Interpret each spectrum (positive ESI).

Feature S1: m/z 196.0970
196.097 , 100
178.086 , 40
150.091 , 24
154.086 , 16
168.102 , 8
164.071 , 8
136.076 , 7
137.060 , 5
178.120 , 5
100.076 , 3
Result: The ion is C10H14NO3+. tR 2.5 min.
Annotated peaks: m/z 100.076 C5H10NO+ | m/z 136.076 C8H10NO+ | m/z 137.060 C8H9O2+ | m/z 150.091 C9H12NO+ | m/z 154.086 C8H12NO2+ | m/z 164.071 C9H10NO2+ | m/z 168.102 C9H14NO2+ | m/z 178.086 C10H12NO2+ | m/z 196.097 C10H14NO3+ (precursor)

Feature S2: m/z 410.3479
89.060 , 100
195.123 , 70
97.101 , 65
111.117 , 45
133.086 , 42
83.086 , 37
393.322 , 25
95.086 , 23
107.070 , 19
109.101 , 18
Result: Likely formula C21H44O6 ([M+NH4]+, ion C21H48NO6+). tR 9.3 min.
Annotated peaks: m/z 83.086 C6H11+ | m/z 95.086 C7H11+ | m/z 97.101 C7H13+ | m/z 107.070 C4H11O3+ | m/z 109.101 C8H13+ | m/z 111.117 C8H15+ | m/z 195.123 C8H19O5+ | m/z 393.322 C21H45O6+

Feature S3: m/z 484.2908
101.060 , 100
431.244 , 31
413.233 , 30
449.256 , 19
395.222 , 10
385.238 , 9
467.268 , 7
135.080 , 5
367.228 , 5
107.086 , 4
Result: Likely formula C25H38O8 ([M+NH4]+, ion C25H42NO8+). tR 8.7 min.
Annotated peaks: m/z 101.060 C5H9O2+ | m/z 107.086 C8H11+ | m/z 385.238 C24H33O4+ | m/z 395.222 C25H31O4+ | m/z 413.233 C25H33O5+ | m/z 431.244 C25H35O6+

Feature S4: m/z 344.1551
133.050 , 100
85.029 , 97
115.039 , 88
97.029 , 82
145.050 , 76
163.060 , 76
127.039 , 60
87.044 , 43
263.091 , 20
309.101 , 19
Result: Likely formula C12H22O10 ([M+NH4]+, ion C12H26NO10+). Likely class: Organooxygen compounds. tR 0.9 min.
Annotated peaks: m/z 85.029 C4H5O2+ | m/z 87.044 C4H7O2+ | m/z 97.029 C5H5O2+ | m/z 115.039 C5H7O3+ | m/z 127.039 C6H7O3+ | m/z 133.050 C5H9O4+ | m/z 145.050 C6H9O4+ | m/z 163.060 C6H11O5+

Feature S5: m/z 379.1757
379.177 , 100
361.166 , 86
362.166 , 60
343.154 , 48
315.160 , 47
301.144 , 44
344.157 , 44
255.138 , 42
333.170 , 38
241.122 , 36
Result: Likely formula C20H26O7 ([M+H]+, ion C20H27O7+). tR 6.3 min.
Structure candidates for C20H26O7 [M+H]+, most likely first: Chaparrinone, CC1=CC(=O)C(O)C2(C)C1CC1OC(=O)CC3C(C)C(O)C4(O)OCC13C42 (0.07) | CC1=C(C)C(C2(C)CC3OC(=O)CC4C(C)C(O)C5(O)OCC34C25)OC1=O (0.03) | none of these (0.90)
Annotated peaks: m/z 241.122 C16H17O2+ | m/z 255.138 C17H19O2+ | m/z 301.144 C18H21O4+ | m/z 315.160 C19H23O4+ | m/z 333.170 C19H25O5+ | m/z 343.154 C20H23O5+ | m/z 361.166 C20H25O6+ | m/z 379.177 C20H27O7+ (precursor)

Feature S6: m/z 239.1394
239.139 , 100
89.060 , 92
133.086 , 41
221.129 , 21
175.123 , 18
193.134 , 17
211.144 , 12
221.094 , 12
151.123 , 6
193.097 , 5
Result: Likely formula C12H18N2O3 ([M+H]+, ion C12H19N2O3+). tR 2.0 min.
Structure candidates for C12H18N2O3 [M+H]+, most likely first: Secobarbital, C=CCC1(C(C)CCC)C(O)=NC(=O)N=C1O (0.14) | none of these (0.86)
Annotated peaks: m/z 151.123 C9H15N2+ | m/z 175.123 C11H15N2+ | m/z 193.097 C10H13N2O2+ | m/z 193.134 C11H17N2O+ | m/z 211.144 C11H19N2O2+ | m/z 221.129 C12H17N2O2+ | m/z 239.139 C12H19N2O3+ (precursor)

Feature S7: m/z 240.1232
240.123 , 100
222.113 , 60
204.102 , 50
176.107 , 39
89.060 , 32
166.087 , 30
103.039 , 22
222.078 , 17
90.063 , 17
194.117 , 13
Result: Likely formula C12H17NO4 ([M+H]+, ion C12H18NO4+). tR 2.3 min.
Annotated peaks: m/z 89.060 C4H9O2+ | m/z 103.039 C4H7O3+ | m/z 166.087 C9H12NO2+ | m/z 176.107 C11H14NO+ | m/z 194.117 C11H16NO2+ | m/z 204.102 C12H14NO2+ | m/z 222.113 C12H16NO3+ | m/z 240.123 C12H18NO4+ (precursor)

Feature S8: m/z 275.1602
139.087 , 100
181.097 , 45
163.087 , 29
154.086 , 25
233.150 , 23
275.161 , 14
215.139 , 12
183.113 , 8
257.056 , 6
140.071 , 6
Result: The ion is C12H23N2O5+. tR 1.9 min.
Annotated peaks: m/z 139.087 C7H11N2O+ | m/z 140.071 C7H10NO2+ | m/z 154.086 C8H12NO2+ | m/z 163.087 C9H11N2O+ | m/z 181.097 C9H13N2O2+ | m/z 183.113 C9H15N2O2+ | m/z 215.139 C10H19N2O3+ | m/z 233.150 C10H21N2O4+ | m/z 275.161 C12H23N2O5+ (precursor)

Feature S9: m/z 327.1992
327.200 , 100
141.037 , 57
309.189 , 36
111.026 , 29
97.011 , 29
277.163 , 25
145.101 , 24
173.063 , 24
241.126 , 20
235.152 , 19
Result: The ion is C18H31O3S+. tR 4.9 min.
Annotated peaks: m/z 97.011 C5H5S+ | m/z 111.026 C6H7S+ | m/z 141.037 C7H9OS+ | m/z 173.063 C8H13O2S+ | m/z 235.152 C15H23S+ | m/z 241.126 C13H21O2S+ | m/z 277.163 C17H25OS+ | m/z 309.189 C18H29O2S+ | m/z 327.200 C18H31O3S+ (precursor)

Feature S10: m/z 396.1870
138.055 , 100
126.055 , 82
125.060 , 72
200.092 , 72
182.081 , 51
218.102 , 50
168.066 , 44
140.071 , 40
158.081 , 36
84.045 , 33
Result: Likely formula C16H29NO10 ([M+H]+, ion C16H30NO10+). Likely class: Organooxygen compounds. tR 1.2 min.
Annotated peaks: m/z 84.045 C4H6NO+ | m/z 125.060 C7H9O2+ | m/z 126.055 C6H8NO2+ | m/z 138.055 C7H8NO2+ | m/z 140.071 C7H10NO2+ | m/z 158.081 C7H12NO3+ | m/z 168.066 C8H10NO3+ | m/z 182.081 C9H12NO3+ | m/z 200.092 C9H14NO4+ | m/z 218.102 C9H16NO5+

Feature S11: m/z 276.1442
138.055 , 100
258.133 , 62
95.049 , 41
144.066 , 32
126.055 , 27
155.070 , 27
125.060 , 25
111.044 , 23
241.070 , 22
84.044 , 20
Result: The ion is C12H22NO6+. tR 1.1 min.
Annotated peaks: m/z 84.044 C4H6NO+ | m/z 95.049 C6H7O+ | m/z 111.044 C6H7O2+ | m/z 125.060 C7H9O2+ | m/z 126.055 C6H8NO2+ | m/z 138.055 C7H8NO2+ | m/z 144.066 C6H10NO3+ | m/z 155.070 C8H11O3+ | m/z 258.133 C12H20NO5+

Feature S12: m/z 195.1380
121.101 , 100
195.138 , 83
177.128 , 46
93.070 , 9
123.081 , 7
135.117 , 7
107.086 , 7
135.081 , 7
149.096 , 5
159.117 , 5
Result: The ion is C12H19O2+. tR 7.3 min.
Annotated peaks: m/z 93.070 C7H9+ | m/z 107.086 C8H11+ | m/z 121.101 C9H13+ | m/z 123.081 C8H11O+ | m/z 135.117 C10H15+ | m/z 149.096 C10H13O+ | m/z 159.117 C12H15+ | m/z 177.128 C12H17O+ | m/z 195.138 C12H19O2+ (precursor)

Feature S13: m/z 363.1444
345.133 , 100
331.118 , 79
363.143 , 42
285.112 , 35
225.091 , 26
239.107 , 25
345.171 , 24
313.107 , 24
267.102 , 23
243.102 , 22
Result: The ion is C19H23O7+. tR 7.7 min.
Annotated peaks: m/z 225.091 C15H13O2+ | m/z 239.107 C16H15O2+ | m/z 243.102 C15H15O3+ | m/z 267.102 C17H15O3+ | m/z 285.112 C17H17O4+ | m/z 313.107 C18H17O5+ | m/z 331.118 C18H19O6+ | m/z 345.133 C19H21O6+ | m/z 363.143 C19H23O7+ (precursor)

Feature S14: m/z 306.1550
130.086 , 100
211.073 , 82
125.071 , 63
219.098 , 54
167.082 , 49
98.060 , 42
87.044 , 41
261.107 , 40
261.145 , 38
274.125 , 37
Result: The ion is C13H24NO7+. Possibly formed in the source. tR 1.1 min.
Annotated peaks: m/z 87.044 C4H7O2+ | m/z 98.060 C5H8NO+ | m/z 130.086 C6H12NO2+

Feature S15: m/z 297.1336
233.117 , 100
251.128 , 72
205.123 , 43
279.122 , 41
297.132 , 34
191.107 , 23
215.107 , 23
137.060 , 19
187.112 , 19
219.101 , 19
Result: Level 3: related to the [M+H]+ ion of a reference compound, CC1C(=O)OC2C1CCC1(C)C(=O)C(=O)C(O)C(C)C21, with +O (+15.9949 Da). (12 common, 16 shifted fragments) Ion C15H21O6+, neutral C15H20O6. The link is tentative. tR 5.2 min.
Annotated peaks: m/z 187.112 C13H15O+ | m/z 191.107 C12H15O2+ | m/z 205.123 C13H17O2+ | m/z 215.107 C14H15O2+ | m/z 233.117 C14H17O3+ | m/z 251.128 C14H19O4+ | m/z 279.122 C15H19O5+ | m/z 297.132 C15H21O6+ (precursor)

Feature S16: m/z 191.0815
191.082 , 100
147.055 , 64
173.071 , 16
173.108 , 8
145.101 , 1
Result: Likely formula C10H10N2O2 ([M+H]+, ion C10H11N2O2+). tR 3.5 min.
Structure candidates for C10H10N2O2 [M+H]+, most likely first: 3-(2-Hydroxyethyl)quinazolin-4(3H)-one, O=c1c2ccccc2ncn1CCO (0.10) | 2-[(1S)-1-hydroxyethyl]-1H-quinazolin-4-one, CC(O)c1nc(O)c2ccccc2n1 (0.05) | none of these (0.85)
Annotated peaks: m/z 147.055 C8H7N2O+ | m/z 173.071 C10H9N2O+ | m/z 191.082 C10H11N2O2+ (precursor)

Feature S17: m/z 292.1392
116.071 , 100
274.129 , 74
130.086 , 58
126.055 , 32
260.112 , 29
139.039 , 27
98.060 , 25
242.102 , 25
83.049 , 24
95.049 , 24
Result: The ion is C12H22NO7+. tR 1.0 min.
Annotated peaks: m/z 83.049 C5H7O+ | m/z 95.049 C6H7O+ | m/z 98.060 C5H8NO+ | m/z 116.071 C5H10NO2+ | m/z 126.055 C6H8NO2+ | m/z 130.086 C6H12NO2+ | m/z 139.039 C7H7O3+ | m/z 242.102 C11H16NO5+ | m/z 274.129 C12H20NO6+

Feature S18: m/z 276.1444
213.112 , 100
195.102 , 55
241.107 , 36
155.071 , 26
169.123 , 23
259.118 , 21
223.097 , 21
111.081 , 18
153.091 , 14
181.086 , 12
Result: The ion is C12H22NO6+. tR 4.2 min.
Annotated peaks: m/z 111.081 C7H11O+ | m/z 153.091 C9H13O2+ | m/z 155.071 C8H11O3+ | m/z 169.123 C10H17O2+ | m/z 181.086 C10H13O3+ | m/z 195.102 C11H15O3+ | m/z 213.112 C11H17O4+ | m/z 223.097 C12H15O4+ | m/z 241.107 C12H17O5+ | m/z 259.118 C12H19O6+

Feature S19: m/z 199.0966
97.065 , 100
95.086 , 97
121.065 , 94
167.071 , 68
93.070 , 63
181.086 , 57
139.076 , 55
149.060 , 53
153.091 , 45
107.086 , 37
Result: Likely formula C10H14O4 ([M+H]+, ion C10H15O4+). tR 4.6 min.
Annotated peaks: m/z 93.070 C7H9+ | m/z 95.086 C7H11+ | m/z 97.065 C6H9O+ | m/z 107.086 C8H11+ | m/z 121.065 C8H9O+ | m/z 139.076 C8H11O2+ | m/z 149.060 C9H9O2+ | m/z 153.091 C9H13O2+ | m/z 167.071 C9H11O3+ | m/z 181.086 C10H13O3+

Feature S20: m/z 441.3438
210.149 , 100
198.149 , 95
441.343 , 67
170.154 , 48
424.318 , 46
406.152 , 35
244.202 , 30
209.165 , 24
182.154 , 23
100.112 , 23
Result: Likely formula C23H44N4O4 ([M+H]+, ion C23H45N4O4+). tR 5.7 min.
Annotated peaks: m/z 100.112 C6H14N+ | m/z 170.154 C10H20NO+ | m/z 182.154 C11H20NO+ | m/z 198.149 C11H20NO2+ | m/z 209.165 C12H21N2O+ | m/z 210.149 C12H20NO2+ | m/z 244.202 C12H26N3O2+ | m/z 424.318 C23H42N3O4+ | m/z 441.343 C23H45N4O4+ (precursor)

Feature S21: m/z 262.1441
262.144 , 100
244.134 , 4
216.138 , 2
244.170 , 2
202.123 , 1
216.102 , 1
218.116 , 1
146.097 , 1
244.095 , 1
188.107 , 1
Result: The ion is C15H20NO3+. tR 0.7 min.
Annotated peaks: m/z 146.097 C10H12N+ | m/z 188.107 C12H14NO+ | m/z 202.123 C13H16NO+ | m/z 216.102 C13H14NO2+ | m/z 216.138 C14H18NO+ | m/z 244.134 C15H18NO2+ | m/z 262.144 C15H20NO3+ (precursor)

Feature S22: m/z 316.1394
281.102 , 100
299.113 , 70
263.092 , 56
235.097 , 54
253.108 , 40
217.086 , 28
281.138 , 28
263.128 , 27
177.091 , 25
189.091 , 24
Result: The ion is C14H22NO7+. tR 3.0 min.
Annotated peaks: m/z 177.091 C11H13O2+ | m/z 189.091 C12H13O2+ | m/z 217.086 C13H13O3+ | m/z 235.097 C13H15O4+ | m/z 253.108 C13H17O5+ | m/z 263.092 C14H15O5+ | m/z 281.102 C14H17O6+ | m/z 299.113 C14H19O7+

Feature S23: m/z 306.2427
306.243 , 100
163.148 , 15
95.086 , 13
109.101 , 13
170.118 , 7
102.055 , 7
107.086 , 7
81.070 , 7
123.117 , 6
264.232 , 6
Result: The ion is C19H32NO2+. tR 6.1 min.
Annotated peaks: m/z 81.070 C6H9+ | m/z 95.086 C7H11+ | m/z 102.055 C4H8NO2+ | m/z 107.086 C8H11+ | m/z 109.101 C8H13+ | m/z 123.117 C9H15+ | m/z 163.148 C12H19+ | m/z 170.118 C9H16NO2+ | m/z 264.232 C17H30NO+ | m/z 306.243 C19H32NO2+ (precursor)

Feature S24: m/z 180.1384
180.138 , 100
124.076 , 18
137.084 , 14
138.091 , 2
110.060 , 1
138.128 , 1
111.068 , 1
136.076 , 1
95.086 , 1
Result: The ion is C11H18NO+. tR 8.6 min.
Annotated peaks: m/z 110.060 C6H8NO+ | m/z 124.076 C7H10NO+ | m/z 137.084 C8H11NO+• | m/z 138.091 C8H12NO+ | m/z 180.138 C11H18NO+ (precursor)

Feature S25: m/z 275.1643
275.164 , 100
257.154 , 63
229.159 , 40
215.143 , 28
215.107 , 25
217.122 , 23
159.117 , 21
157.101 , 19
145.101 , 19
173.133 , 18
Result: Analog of parthenolide (C=C1C(=O)OC2C1CCC(C)=CCCC1(C)OC21); mass difference +26.0157, +C2H2. (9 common, 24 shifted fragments) Ion C17H23O3+, neutral C17H22O3. Treat the relationship as a lead only. tR 9.1 min.
Annotated peaks: m/z 157.101 C12H13+ | m/z 159.117 C12H15+ | m/z 173.133 C13H17+ | m/z 215.107 C14H15O2+ | m/z 215.143 C15H19O+ | m/z 217.122 C14H17O2+ | m/z 229.159 C16H21O+ | m/z 257.154 C17H21O2+ | m/z 275.164 C17H23O3+ (precursor)

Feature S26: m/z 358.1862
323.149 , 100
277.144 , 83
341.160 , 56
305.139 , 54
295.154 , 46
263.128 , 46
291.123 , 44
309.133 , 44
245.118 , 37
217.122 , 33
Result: Likely formula C17H24O7 ([M+NH4]+, ion C17H28NO7+). tR 6.2 min.
Annotated peaks: m/z 217.122 C14H17O2+ | m/z 245.118 C15H17O3+ | m/z 263.128 C15H19O4+ | m/z 277.144 C16H21O4+ | m/z 291.123 C16H19O5+ | m/z 295.154 C16H23O5+ | m/z 305.139 C17H21O5+ | m/z 309.133 C16H21O6+ | m/z 323.149 C17H23O6+ | m/z 341.160 C17H25O7+

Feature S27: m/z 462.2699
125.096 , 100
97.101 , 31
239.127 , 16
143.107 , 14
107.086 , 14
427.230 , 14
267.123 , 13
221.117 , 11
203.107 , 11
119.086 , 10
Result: Likely formula C22H36O9 ([M+NH4]+, ion C22H40NO9+). tR 6.8 min.
Annotated peaks: m/z 97.101 C7H13+ | m/z 107.086 C8H11+ | m/z 119.086 C9H11+ | m/z 125.096 C8H13O+ | m/z 143.107 C8H15O2+ | m/z 203.107 C13H15O2+ | m/z 221.117 C13H17O3+ | m/z 239.127 C13H19O4+

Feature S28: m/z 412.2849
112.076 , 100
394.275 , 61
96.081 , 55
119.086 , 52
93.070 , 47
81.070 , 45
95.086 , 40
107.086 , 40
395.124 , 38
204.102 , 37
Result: The ion is C26H38NO3+. tR 9.1 min.
Annotated peaks: m/z 81.070 C6H9+ | m/z 93.070 C7H9+ | m/z 95.086 C7H11+ | m/z 96.081 C6H10N+ | m/z 107.086 C8H11+ | m/z 112.076 C6H10NO+ | m/z 119.086 C9H11+ | m/z 204.102 C12H14NO2+ | m/z 394.275 C26H36NO2+

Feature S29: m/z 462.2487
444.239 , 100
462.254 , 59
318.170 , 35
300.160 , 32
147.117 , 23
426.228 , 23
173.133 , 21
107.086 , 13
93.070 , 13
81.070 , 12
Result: Unknown. tR 8.7 min.

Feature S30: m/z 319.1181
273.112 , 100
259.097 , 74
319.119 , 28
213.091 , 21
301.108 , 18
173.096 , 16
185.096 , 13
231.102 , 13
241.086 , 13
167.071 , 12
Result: Likely formula C17H18O6 ([M+H]+, ion C17H19O6+). tR 7.8 min.
Annotated peaks: m/z 167.071 C9H11O3+ | m/z 173.096 C12H13O+ | m/z 185.096 C13H13O+ | m/z 213.091 C14H13O2+ | m/z 231.102 C14H15O3+ | m/z 241.086 C15H13O3+ | m/z 259.097 C15H15O4+ | m/z 273.112 C16H17O4+ | m/z 301.108 C17H17O5+ | m/z 319.119 C17H19O6+ (precursor)

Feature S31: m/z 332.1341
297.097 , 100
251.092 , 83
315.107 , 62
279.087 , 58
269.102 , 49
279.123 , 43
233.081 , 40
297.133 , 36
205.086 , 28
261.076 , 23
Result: Likely formula C14H18O8 ([M+NH4]+, ion C14H22NO8+). tR 2.5 min.
Annotated peaks: m/z 205.086 C12H13O3+ | m/z 233.081 C13H13O4+ | m/z 251.092 C13H15O5+ | m/z 261.076 C14H13O5+ | m/z 269.102 C13H17O6+ | m/z 279.087 C14H15O6+ | m/z 297.097 C14H17O7+ | m/z 315.107 C14H19O8+

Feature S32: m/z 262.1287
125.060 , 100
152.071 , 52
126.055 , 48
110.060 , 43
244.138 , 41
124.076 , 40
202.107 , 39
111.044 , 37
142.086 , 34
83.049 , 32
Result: Likely formula C11H19NO6 ([M+H]+, ion C11H20NO6+). tR 1.5 min.
Annotated peaks: m/z 83.049 C5H7O+ | m/z 110.060 C6H8NO+ | m/z 111.044 C6H7O2+ | m/z 124.076 C7H10NO+ | m/z 125.060 C7H9O2+ | m/z 126.055 C6H8NO2+ | m/z 142.086 C7H12NO2+ | m/z 152.071 C8H10NO2+ | m/z 202.107 C9H16NO4+

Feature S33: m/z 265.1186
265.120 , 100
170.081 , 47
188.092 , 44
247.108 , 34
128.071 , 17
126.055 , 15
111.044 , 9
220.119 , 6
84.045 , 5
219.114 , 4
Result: Unassigned. tR 1.3 min.

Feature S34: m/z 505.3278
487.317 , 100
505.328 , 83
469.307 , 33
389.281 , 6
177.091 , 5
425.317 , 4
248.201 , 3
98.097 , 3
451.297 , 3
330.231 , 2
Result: The ion is C28H45N2O6+. tR 6.8 min.
Annotated peaks: m/z 177.091 C11H13O2+ | m/z 389.281 C23H37N2O3+ | m/z 425.317 C27H41N2O2+ | m/z 469.307 C28H41N2O4+ | m/z 487.317 C28H43N2O5+ | m/z 505.328 C28H45N2O6+ (precursor)

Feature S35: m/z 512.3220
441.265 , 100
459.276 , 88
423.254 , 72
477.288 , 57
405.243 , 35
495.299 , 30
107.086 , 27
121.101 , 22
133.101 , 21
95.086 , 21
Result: Likely formula C27H42O8 ([M+NH4]+, ion C27H46NO8+). tR 8.7 min.
Annotated peaks: m/z 95.086 C7H11+ | m/z 107.086 C8H11+ | m/z 121.101 C9H13+ | m/z 423.254 C27H35O4+ | m/z 441.265 C27H37O5+

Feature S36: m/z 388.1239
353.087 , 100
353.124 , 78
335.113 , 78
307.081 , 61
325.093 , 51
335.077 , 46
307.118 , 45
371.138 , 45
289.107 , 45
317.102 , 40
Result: Likely formula C16H18O10 ([M+NH4]+, ion C16H22NO10+). tR 2.2 min.
Annotated peaks: m/z 307.081 C15H15O7+ | m/z 325.093 C15H17O8+ | m/z 335.077 C16H15O8+ | m/z 353.087 C16H17O9+

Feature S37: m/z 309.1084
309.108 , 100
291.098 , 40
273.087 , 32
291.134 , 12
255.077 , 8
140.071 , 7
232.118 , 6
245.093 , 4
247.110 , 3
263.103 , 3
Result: Likely formula C14H16N2O6 ([M+H]+, ion C14H17N2O6+). tR 1.5 min.
Annotated peaks: m/z 140.071 C7H10NO2+ | m/z 245.093 C13H13N2O3+ | m/z 255.077 C14H11N2O3+ | m/z 263.103 C13H15N2O4+ | m/z 273.087 C14H13N2O4+ | m/z 291.098 C14H15N2O5+ | m/z 309.108 C14H17N2O6+ (precursor)

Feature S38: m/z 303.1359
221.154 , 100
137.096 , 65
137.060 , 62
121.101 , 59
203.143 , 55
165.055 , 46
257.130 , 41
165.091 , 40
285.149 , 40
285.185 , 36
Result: The ion is C15H24ClO4+. This ion alone may not settle the call. tR 9.1 min.
Annotated peaks: m/z 121.101 C9H13+ | m/z 137.060 C8H9O2+ | m/z 137.096 C9H13O+ | m/z 165.055 C9H9O3+ | m/z 165.091 C10H13O2+ | m/z 203.143 C14H19O+ | m/z 221.154 C14H21O2+ | m/z 257.130 C14H22ClO2+

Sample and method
Source given for the study: Ocean Environmental Samples
Mass spectrometer: Q Exactive
Method: Q Exactive
Study: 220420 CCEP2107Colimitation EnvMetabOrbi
